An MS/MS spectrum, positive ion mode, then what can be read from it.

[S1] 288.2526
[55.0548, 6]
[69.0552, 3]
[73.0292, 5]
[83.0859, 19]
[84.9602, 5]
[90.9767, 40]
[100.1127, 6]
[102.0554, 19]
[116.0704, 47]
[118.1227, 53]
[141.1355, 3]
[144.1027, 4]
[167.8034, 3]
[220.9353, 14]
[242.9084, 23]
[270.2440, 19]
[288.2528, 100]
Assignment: Composition C16H34NO3+; not identified further. Eluted at 3.6 min.
Peak formulas, by exact mass: 55.0548 C4H7+; 73.0292 C3H5O2+; 83.0859 C6H11+; 100.1127 C6H14N+; 102.0554 C4H8NO2+; 116.0704 C5H10NO2+; 118.1227 C6H16NO+; 144.1027 C7H14NO2+; 288.2528 C16H34NO3+ precursor

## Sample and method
Acquired on: Q Exactive
Sample: method: C18 reversed-phase UHPLC, Q Exactive, positive mode; run type: blank
Study: EMP 500 Metabolomics
Repository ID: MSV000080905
